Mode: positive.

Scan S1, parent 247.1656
146.1178 (100.0) = C7H16NO2+
86.0967 (45.9) = C5H12N+
187.1445 (24.0) = C9H19N2O2+ loss of C2H4O2
229.1339 (8.1)
84.0447 (6.7) = C4H6NO+
247.1661 (6.5) = C11H23N2O4+ precursor
183.0656 (5.7)
229.1556 (5.3) = C11H21N2O3+ loss of H2O
169.1338 (3.8)
101.0712 (3.3)
Interpretation: The ion is C11H23N2O4+. Likely class: Carboxylic acids and derivatives. Retention time: 215 s.

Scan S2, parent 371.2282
89.0599 (100.0) = C4H9O2+ (*CCOCCO)
133.0862 (52.8) = C6H13O3+ (*CCOCCOCCO)
177.1126 (11.6) = C8H17O4+ (*CCOCCOCCOCCO)
87.0443 (4.2) = C4H7O2+
371.2278 (3.6) = C16H35O9+ precursor
107.0705 (2.5)
Interpretation: Octaethylene glycol, OCCOCCOCCOCCOCCOCCOCCOCCO; C16H34O9, [M+H]+. No standard was run. Likely class: Organooxygen compounds. Retention time: 216 s.
Chance of each structure for C16H34O9 [M+H]+: Octaethylene glycol, OCCOCCOCCOCCOCCOCCOCCOCCO: 0.92; none of these: 0.08

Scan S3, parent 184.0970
110.0602 (100.0) = C6H8NO+ loss of C3H6O2
184.0971 (66.4) = C9H14NO3+ precursor
152.0708 (59.2) = C8H10NO2+ loss of CH4O
124.0759 (53.2) = C7H10NO+ loss of C2H4O2
96.0809 (7.1) = C6H10N+ loss of C3H4O3
134.0602 (6.5) = C8H8NO+ loss of CH6O2
166.0860 (6.1) = C9H12NO2+ loss of H2O
106.0653 (5.6) = C7H8N+ loss of C2H6O3
156.1019 (4.4) = C8H14NO2+ loss of CO
107.0493 (4.1) = C7H7O+ loss of C2H7NO2
Interpretation: Likely formula C9H13NO3 ([M+H]+, ion C9H14NO3+). Retention time: 217 s.

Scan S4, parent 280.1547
280.1556 (100.0) = C15H22NO4+ precursor
146.0603 (34.1) = C9H8NO+
171.0555 (32.0)
248.1287 (28.0) = C14H18NO3+ loss of CH4O
231.0768 (20.4)
262.1443 (16.0) = C15H20NO3+ loss of H2O
248.0927 (15.7)
202.1230 (11.8) = C13H16NO+ loss of C2H6O3
220.1331 (11.6) = C13H18NO2+ loss of C2H4O2
206.0816 (11.6) = C11H12NO3+ loss of C4H10O
Interpretation: The ion is C15H22NO4+. Retention time: 218 s.

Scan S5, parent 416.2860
89.0599 (100.0) = C4H9O2+
133.0862 (90.2) = C6H13O3+
371.2283 (57.6) = C16H35O9+ loss of C2H7N
177.1126 (34.5) = C8H17O4+
195.1131 (16.2)
381.1187 (15.4)
398.1935 (10.3)
349.0914 (7.5)
335.1129 (7.2)
303.0867 (6.8)
Interpretation: Likely formula C18H38O9 ([M+NH4]+, ion C18H42NO9+). Likely class: Organooxygen compounds. Retention time: 218 s.

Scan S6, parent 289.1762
176.0920 (100.0) = C7H14NO4+
86.0966 (54.1) = C5H12N+
144.0658 (38.2) = C6H10NO3+
116.0708 (21.8) = C5H10NO2+
84.0446 (12.6) = C4H6NO+
158.0815 (10.2) = C7H12NO3+
159.0654 (7.2) = C7H11O4+
271.1083 (6.6)
229.1545 (2.2)
257.1288 (2.0)
Interpretation: Likely formula C13H24N2O5 ([M+H]+, ion C13H25N2O5+). Retention time: 220 s.

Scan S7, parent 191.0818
191.0820 (100.0) = C10H11N2O2+ precursor
147.0555 (58.4) = C8H7N2O+ loss of C2H4O
173.0713 (42.9) = C10H9N2O+ loss of H2O
156.0737 (2.0)
131.0854 (1.6)
145.1015 (1.4)
163.0867 (1.4)
163.0752 (1.4)
105.9632 (1.3)
135.0803 (1.2)
Interpretation: Likely formula C10H10N2O2 ([M+H]+, ion C10H11N2O2+). Retention time: 221 s.
Chance of each structure for C10H10N2O2 [M+H]+: 3-(2-Hydroxyethyl)quinazolin-4(3H)-one, O=c1c2ccccc2ncn1CCO: 0.10; 2-[(1S)-1-hydroxyethyl]-1H-quinazolin-4-one, CC(O)c1nc(O)c2ccccc2n1: 0.05; none of these: 0.85

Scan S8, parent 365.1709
365.1724 (100.0) = C18H25N2O6+ precursor
333.1456 (15.4) = C17H21N2O5+ loss of CH4O
347.1613 (12.6) = C18H23N2O5+ loss of H2O
333.1079 (10.4)
347.1211 (9.6)
305.1129 (5.6) = C15H17N2O5+ loss of C3H8O
305.1504 (5.2) = C16H21N2O4+ loss of C2H4O2
315.1347 (4.9) = C17H19N2O4+ loss of CH6O2
287.1010 (4.4)
315.0968 (4.1)
Interpretation: The ion is C18H25N2O6+. Retention time: 221 s.

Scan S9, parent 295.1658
295.1670 (100.0) = C15H23N2O4+ precursor
136.0760 (76.9) = C8H10NO+
196.0972 (48.7) = C10H14NO3+ loss of C5H9NO
179.0705 (25.3) = C10H11O3+
263.1398 (21.7) = C14H19N2O3+ loss of CH4O
263.1042 (14.5)
132.1022 (11.3) = C6H14NO2+
277.1547 (8.0) = C15H21N2O3+ loss of H2O
235.1453 (7.2) = C13H19N2O2+ loss of C2H4O2
137.0598 (7.0) = C8H9O2+
Interpretation: Likely formula C15H22N2O4 ([M+H]+, ion C15H23N2O4+). Likely class: Carboxylic acids and derivatives. Retention time: 221 s.
Chance of each structure for C15H22N2O4 [M+H]+: COC(=O)C(Cc1ccc(O)cc1)NC(=O)C(N)C(C)C: 0.28; none of these: 0.72

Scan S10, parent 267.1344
180.1022 (100.0) = C10H14NO2+ loss of C3H5NO2
120.0810 (95.4) = C8H10N+
207.1132 (28.6) = C11H15N2O2+ loss of C2H4O2
267.1353 (23.0) = C13H19N2O4+ precursor
235.1104 (9.6)
163.0755 (6.0) = C10H11O2+
162.0915 (5.3)
121.0649 (3.8) = C8H9O+
87.0555 (3.7)
249.1251 (2.5)
Interpretation: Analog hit: 3-hydroxypentanoyl phenylalanine | CCC(O)CC(=O)NC(Cc1ccccc1)C(=O)O | [M+H]+ | delta +0.9952 | +N -CH. So [M+H]+ of C13H18N2O4. Treat the relationship as a lead only. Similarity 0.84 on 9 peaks. Retention time: 222 s.

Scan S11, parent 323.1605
323.1611 (100.0) = C16H23N2O5+ precursor
291.1348 (28.8) = C15H19N2O4+ loss of CH4O
305.1494 (15.9) = C16H21N2O4+ loss of H2O
249.1247 (12.0)
291.0987 (9.5)
273.1240 (8.3) = C15H17N2O3+ loss of CH6O2
263.1396 (8.2) = C14H19N2O3+ loss of C2H4O2
263.1031 (6.5) = C13H15N2O4+ loss of C3H8O
306.1363 (5.5)
305.1114 (5.2)
Interpretation: The ion is C16H23N2O5+. Retention time: 225 s.

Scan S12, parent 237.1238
120.0810 (100.0) = C8H10N+
180.1022 (51.5) = C10H14NO2+ loss of C2H3NO
177.1027 (28.6) = C10H13N2O+ loss of C2H4O2
237.1244 (13.4) = C12H17N2O3+ precursor
205.1340 (7.0)
205.0977 (5.2) = C11H13N2O2+ loss of CH4O
163.0756 (3.7) = C10H11O2+ loss of C2H6N2O
164.1073 (3.1)
121.0650 (3.1) = C8H9O+
192.1021 (2.2) = C11H14NO2+ loss of CH3NO
Interpretation: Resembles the [M+H]+ spectrum of Glycyl-L-phenylalanine (NCC(=O)NC(Cc1ccccc1)C(=O)O, m/z 223.1077); the precursor differs by +CH2. So [M+H]+ of C12H16N2O3. Reads as one more CH2 (methylated form or homolog). Treat the relationship as a lead only. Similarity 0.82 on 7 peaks. Retention time: 228 s.

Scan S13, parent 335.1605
303.1346 (100.0) = C16H19N2O4+ loss of CH4O
335.1614 (47.5) = C17H23N2O5+ precursor
229.0979 (19.2) = C13H13N2O2+
230.1053 (7.4)
271.1086 (5.5) = C15H15N2O3+ loss of C2H8O2
243.1140 (4.0)
275.1393 (2.2)
202.1100 (2.1)
Interpretation: The ion is C17H23N2O5+. Retention time: 232 s.

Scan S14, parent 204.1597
154.1229 (100.0) = C9H16NO+ loss of CH6O2
137.0964 (85.8) = C9H13O+ loss of CH9NO2
204.1597 (78.4) = C10H22NO3+ precursor
95.0857 (54.4) = C7H11+
113.0963 (43.8) = C7H13O+ loss of C3H9NO2
109.1014 (37.8) = C8H13+ loss of C2H9NO3
169.1227 (23.0) = C10H17O2+ loss of H2O + NH3
112.1124 (19.3)
102.0551 (18.9)
119.0856 (14.5) = C9H11+ loss of CH11NO3
Interpretation: The ion is C10H22NO3+. Retention time: 236 s.

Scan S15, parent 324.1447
324.1467 (100.0) = C16H22NO6+ precursor
124.1123 (52.3) = C8H14N+
306.1351 (40.6)
292.1190 (36.2) = C15H18NO5+ loss of CH4O
153.0185 (28.6) = C7H5O4+
167.0342 (25.7) = C8H7O4+
159.0292 (25.2) = C6H7O5+
274.1081 (22.8) = C15H16NO4+ loss of CH6O2
246.1125 (22.7) = C14H16NO3+ loss of C2H6O3
123.0442 (21.5) = C7H7O2+
Interpretation: The ion is C16H22NO6+. Retention time: 237 s.

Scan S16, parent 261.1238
130.0654 (100.0) = C9H8N+
190.0865 (89.9) = C11H12NO2+ loss of C3H5NO
261.1236 (80.2) = C14H17N2O3+ precursor
201.1030 (31.4) = C12H13N2O+ loss of C2H4O2
187.0873 (9.2) = C11H11N2O+ loss of C3H6O2
229.0977 (5.6) = C13H13N2O2+ loss of CH4O
183.0661 (4.3)
188.0945 (4.2)
95.0492 (3.4)
243.1164 (3.2)
Interpretation: The ion is C14H17N2O3+. Retention time: 240 s.

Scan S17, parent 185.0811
125.0599 (100.0) = C7H9O2+ loss of C2H4O2
153.0548 (79.1) = C8H9O3+ loss of CH4O
125.0236 (30.2)
135.0442 (30.0) = C8H7O2+ loss of CH6O2
111.0442 (27.6) = C6H7O2+ loss of C3H6O2
185.0812 (27.0) = C9H13O4+ precursor
97.0649 (8.3) = C6H9O+ loss of C3H4O3
107.0493 (8.2) = C7H7O+ loss of C2H6O3
79.0545 (8.1) = C6H7+
115.0391 (7.8)
Interpretation: Level 3: related to the [M+H]+ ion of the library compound, COCC(=O)c1c(O)cc(O)cc1O, with +H2 -O (-13.9793 Da). Formula C9H12O4, [M+H]+. Probably a carbonyl reduced to CH2; the site is not known. The formula is firmer than the structure. Retention time: 241 s.

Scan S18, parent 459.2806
89.0599 (100.0) = C4H9O2+
133.0862 (54.1) = C6H13O3+
177.1126 (12.2) = C8H17O4+
87.0443 (7.1) = C4H7O2+
107.0706 (2.9)
131.0707 (2.7)
Interpretation: The ion is C20H43O11+. Likely class: Organooxygen compounds. Retention time: 247 s.

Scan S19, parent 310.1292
138.0916 (100.0) = C8H12NO+
310.1291 (97.2) = C15H20NO6+ precursor
278.1032 (50.4) = C14H16NO5+ loss of CH4O
278.1399 (41.0)
292.1187 (38.5) = C15H18NO5+ loss of H2O
183.0657 (34.6) = C9H11O4+
232.0973 (27.5) = C13H14NO3+ loss of C2H6O3
292.1553 (27.4)
236.1646 (21.6)
141.0549 (20.0) = C7H9O3+
Interpretation: The ion is C15H20NO6+. Retention time: 250 s.

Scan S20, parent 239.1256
239.1260 (100.0) = C11H20NaO4+ precursor
207.0996 (11.9) = C10H16NaO3+ loss of CH4O
161.0713 (8.2)
207.1145 (5.6)
179.0703 (5.1)
221.1169 (4.6)
139.0754 (4.1) = C8H11O2+
179.0825 (3.8)
151.0757 (3.4) = C9H11O2+ loss of C2H9NaO2
179.1050 (3.4) = C9H16NaO2+ loss of C2H4O2
Interpretation: Likely formula C11H20O4 ([M+Na]+, ion C11H20NaO4+). Retention time: 255 s.

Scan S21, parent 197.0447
169.0497 (100.0) = C8H9O4+ loss of CO
137.0599 (61.5)
137.0236 (24.1) = C7H5O3+ loss of C2H4O2
123.0078 (11.2)
197.0447 (8.2) = C9H9O5+ precursor
155.0341 (5.7) = C7H7O4+ loss of C2H2O
139.0391 (5.4) = C7H7O3+ loss of C2H2O2
81.0701 (5.0) = C6H9+
141.0547 (4.9) = C7H9O3+ loss of C2O2
109.0649 (4.6) = C7H9O+ loss of C2O4
Interpretation: The ion is C9H9O5+. Retention time: 259 s.

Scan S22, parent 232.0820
197.0448 (100.0) = C9H9O5+ loss of H2O + NH3
169.0499 (44.0) = C8H9O4+ loss of CH5NO2
137.0236 (11.1) = C7H5O3+ loss of C2H9NO3
137.0599 (10.8) = C8H9O2+ loss of CH5NO4
197.0820 (3.0)
183.0656 (2.1)
Interpretation: Likely formula C9H10O6 ([M+NH4]+, ion C9H14NO6+). Retention time: 259 s.

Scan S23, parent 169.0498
169.0498 (100.0) = C8H9O4+ precursor
109.0286 (49.0) = C6H5O2+ loss of C2H4O2
137.0236 (47.2) = C7H5O3+ loss of CH4O
109.0650 (32.0)
81.0701 (23.7) = C6H9+ loss of C2O4
81.0338 (13.0) = C5H5O+ loss of C3H4O3
95.0493 (12.6) = C6H7O+ loss of C2H2O3
151.0393 (9.2) = C8H7O3+ loss of H2O
123.0806 (9.2)
137.0598 (9.0)
Interpretation: The ion is C8H9O4+. May be an in-source fragment of S21. Retention time: 260 s.

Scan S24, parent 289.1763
271.1657 (100.0) = C13H23N2O4+ loss of H2O
211.1445 (63.8) = C11H19N2O2+ loss of C2H6O3
98.0602 (58.6) = C5H8NO+
197.1288 (34.4) = C10H17N2O2+ loss of C3H8O3
86.0966 (30.7) = C5H12N+
146.1178 (27.9) = C7H16NO2+
84.0446 (23.9) = C4H6NO+
257.1503 (14.3) = C12H21N2O4+ loss of CH4O
116.0708 (14.2) = C5H10NO2+
225.1243 (5.5) = C11H17N2O3+ loss of C2H8O2
Interpretation: Likely formula C13H24N2O5 ([M+H]+, ion C13H25N2O5+). Likely class: Carboxylic acids and derivatives. Retention time: 267 s.
Chance of each structure for C13H24N2O5 [M+H]+: COC(=O)CCC(N)C(=O)NC(CC(C)C)C(=O)OC (in silico): 0.13; none of these: 0.87

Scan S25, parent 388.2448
176.0921 (100.0) = C7H14NO4+
86.0966 (47.2) = C5H12N+
185.1652 (43.9) = C10H21N2O+
144.0658 (35.9) = C6H10NO3+
116.0708 (23.8) = C5H10NO2+
353.1238 (15.8)
84.0446 (13.5) = C4H6NO+
293.1024 (11.9)
321.0975 (11.1)
275.0918 (11.1)
Interpretation: Likely formula C18H33N3O6 ([M+H]+, ion C18H34N3O6+). Retention time: 270 s.

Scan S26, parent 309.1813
136.0760 (100.0) = C8H10NO+
146.1178 (23.1) = C7H16NO2+
309.1831 (20.6) = C16H25N2O4+ precursor
86.0967 (16.2) = C5H12N+
119.0495 (7.4) = C8H7O+
277.1560 (7.0)
91.0544 (6.5) = C7H7+
277.1205 (5.7)
249.1234 (4.4)
120.0811 (3.9) = C8H10N+
Interpretation: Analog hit: H-Tyr-Leu-OH | CC(C)CC(NC(=O)C(N)Cc1ccc(O)cc1)C(=O)O | [M+H]+ | delta +14.0157 | +CH2. Ion C16H25N2O4+, neutral C16H24N2O4. The scaffold is a hypothesis. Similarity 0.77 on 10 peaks. Retention time: 274 s.

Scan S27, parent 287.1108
287.1101 (100.0) = C11H20NaO7+ precursor
155.0318 (56.5) = C5H8NaO4+
155.0681 (32.2) = C6H12NaO3+
227.0896 (19.0) = C9H16NaO5+ loss of C2H4O2
209.0815 (9.4) = C11H13O4+ loss of H7NaO3
167.0705 (8.7) = C9H11O3+
181.0861 (8.4) = C10H13O3+
149.0602 (7.9) = C9H9O2+
177.0549 (7.5) = C10H9O3+
195.1018 (7.4) = C11H15O3+ loss of H5NaO4
Interpretation: Likely formula C11H20O7 ([M+Na]+, ion C11H20NaO7+). Retention time: 276 s.

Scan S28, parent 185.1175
107.0856 (100.0) = C8H11+ loss of C2H6O3
149.0962 (73.3) = C10H13O+ loss of 2 H2O
167.1068 (64.3) = C10H15O2+ loss of H2O
121.1013 (45.7) = C9H13+ loss of CH2O2 + H2O
109.0649 (36.2) = C7H9O+ loss of C3H8O2
93.0700 (12.6) = C7H9+ loss of C3H8O3
139.1118 (12.3) = C9H15O+ loss of CH2O2
111.0441 (12.3) = C6H7O2+ loss of C4H10O
105.0700 (11.0) = C8H9+ loss of C2H8O3
79.0544 (9.4) = C6H7+
Interpretation: Likely formula C10H16O3 ([M+H]+, ion C10H17O3+). Retention time: 278 s.
Chance of each structure for C10H16O3 [M+H]+: 3-isopropenyl-6-oxoheptanoic acid, C=C(C)C(CCC(C)=O)CC(=O)O: 0.16; CC(=O)CCCCC1CCC(=O)O1 (in silico): 0.08; none of these: 0.76

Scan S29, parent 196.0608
140.0344 (100.0) = C6H6NO3+ loss of C3H4O
182.0452 (57.7) = C8H8NO4+ loss of CH2
196.0607 (42.0) = C9H10NO4+ precursor
154.0501 (13.6) = C7H8NO3+ loss of C2H2O
Interpretation: The ion is C9H10NO4+. Likely class: Pyridines and derivatives. Retention time: 279 s.

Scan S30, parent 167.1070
107.0856 (100.0) = C8H11+ loss of C2H4O2
149.0962 (46.5) = C10H13O+ loss of H2O
121.1012 (29.8) = C9H13+ loss of CH2O2
167.1068 (28.5) = C10H15O2+ precursor
109.0648 (23.5) = C7H9O+ loss of C3H6O
84.9598 (13.1)
93.0700 (12.6) = C7H9+ loss of C3H6O2
105.0700 (11.7) = C8H9+ loss of C2H6O2
79.0545 (10.6) = C6H7+ loss of C4H8O2
81.0701 (7.0) = C6H9+ loss of C4H6O2
Interpretation: The ion is C10H15O2+. Possibly formed in the source. May be an in-source fragment of S28. Retention time: 279 s.

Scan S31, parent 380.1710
316.1187 (100.0) = C17H18NO5+ loss of C2H8O2
380.1712 (63.6) = C19H26NO7+ precursor
274.1080 (46.9) = C15H16NO4+
348.1457 (30.1) = C18H22NO6+ loss of CH4O
288.1236 (24.7) = C16H18NO4+ loss of C3H8O3
362.1245 (12.6)
348.1086 (11.2)
362.1622 (9.1)
320.1151 (6.7)
363.1460 (6.6)
Interpretation: The ion is C19H26NO7+. Retention time: 281 s.

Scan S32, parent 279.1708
120.0810 (100.0) = C8H10N+
180.1022 (52.3) = C10H14NO2+ loss of C5H9NO
132.1022 (16.7) = C6H14NO2+
279.1719 (8.7) = C15H23N2O3+ precursor
219.0572 (4.9)
219.1500 (4.2) = C13H19N2O+ loss of C2H4O2
163.0757 (2.6)
Interpretation: Likely formula C15H22N2O3 ([M+H]+, ion C15H23N2O3+). Retention time: 281 s.
Chance of each structure for C15H22N2O3 [M+H]+: COC(=O)C(Cc1ccccc1)NC(=O)C(N)C(C)C: 0.19; none of these: 0.81

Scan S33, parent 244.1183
212.0918 (100.0) = C10H14NO4+ loss of CH4O
184.0969 (59.2) = C9H14NO3+ loss of C2H4O2
124.0758 (13.1) = C7H10NO+
156.1021 (9.2) = C8H14NO2+ loss of C3H4O3
152.0706 (8.6) = C8H10NO2+ loss of C3H8O3
113.0597 (2.1)
Interpretation: The ion is C11H18NO5+. Likely class: Carboxylic acids and derivatives. Retention time: 287 s.

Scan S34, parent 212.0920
184.0970 (100.0) = C9H14NO3+ loss of CO
212.0917 (49.1) = C10H14NO4+ precursor
124.0759 (44.4) = C7H10NO+ loss of C3H4O3
156.1021 (25.0) = C8H14NO2+ loss of C2O2
152.0704 (13.4) = C8H10NO2+ loss of C2H4O2
81.0701 (7.0) = C6H9+
109.0650 (4.5) = C7H9O+
141.0912 (3.9)
96.0808 (2.7)
88.0394 (2.7)
Interpretation: The ion is C10H14NO4+. Retention time: 287 s.

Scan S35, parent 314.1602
222.1128 (100.0) = C12H16NO3+ loss of C3H8O3
148.0758 (99.7) = C9H10NO+
314.1599 (93.5) = C15H24NO6+ precursor
282.1337 (87.6) = C14H20NO5+ loss of CH4O
208.0969 (49.4) = C11H14NO3+
180.1021 (43.2) = C10H14NO2+
282.0986 (25.0)
254.1394 (22.0) = C13H20NO4+ loss of C2H4O2
254.1029 (16.0) = C12H16NO5+ loss of C3H8O
297.1342 (15.1) = C15H21O6+ loss of NH3
Interpretation: The ion is C15H24NO6+. Retention time: 288 s.

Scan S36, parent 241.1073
181.0861 (100.0) = C10H13O3+ loss of C2H4O2
163.0755 (42.7) = C10H11O2+ loss of C2H6O3
209.0811 (27.5) = C11H13O4+ loss of CH4O
123.0441 (18.1) = C7H7O2+
135.0805 (17.4) = C9H11O+
121.0649 (13.5) = C8H9O+
223.0969 (13.4) = C12H15O4+ loss of H2O
191.0704 (12.5) = C11H11O3+ loss of CH6O2
167.0705 (11.7) = C9H11O3+ loss of C3H6O2
139.0755 (7.6) = C8H11O2+
Interpretation: The ion is C12H17O5+. Retention time: 294 s.

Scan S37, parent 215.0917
127.0755 (100.0) = C7H11O2+ loss of C3H4O3
85.0650 (72.6) = C5H9O+
155.0705 (42.0) = C8H11O3+ loss of C2H4O2
183.0655 (24.7) = C9H11O4+ loss of CH4O
123.0442 (20.6) = C7H7O2+ loss of C3H8O3
95.0493 (18.9) = C6H7O+
141.0548 (17.7) = C7H9O3+ loss of C3H6O2
113.0598 (14.1) = C6H9O2+
151.0392 (7.8) = C8H7O3+ loss of C2H8O2
111.0806 (7.0) = C7H11O+
Interpretation: The ion is C10H15O5+. Retention time: 308 s.

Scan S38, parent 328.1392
296.1135 (100.0) = C14H18NO6+ loss of CH4O
236.0920 (29.4) = C12H14NO4+ loss of C3H8O3
268.1177 (29.0) = C13H18NO5+ loss of C2H4O2
196.0970 (23.1) = C10H14NO3+
194.0810 (21.2) = C10H12NO3+
328.1439 (19.4)
208.0968 (15.7) = C11H14NO3+
254.1022 (15.5) = C12H16NO5+ loss of C3H6O2
250.1087 (13.4)
222.0765 (13.0) = C11H12NO4+
Interpretation: The ion is C15H22NO7+. Retention time: 312 s.

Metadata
Source given for the study: environmental samples
Mass spectrometer: Q Exactive
Preparation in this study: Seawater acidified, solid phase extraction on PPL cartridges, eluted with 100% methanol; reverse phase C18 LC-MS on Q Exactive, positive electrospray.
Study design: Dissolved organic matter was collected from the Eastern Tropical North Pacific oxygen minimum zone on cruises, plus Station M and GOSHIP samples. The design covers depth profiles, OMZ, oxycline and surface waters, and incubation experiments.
Run details: method: C18 reverse phase, Q Exactive, positive ESI; setting: Station M; material: dissolved organic matter from seawater (PPL extract); extract: solid phase extraction (PPL), methanol
Project: Lab ETNP 2017 and 2018
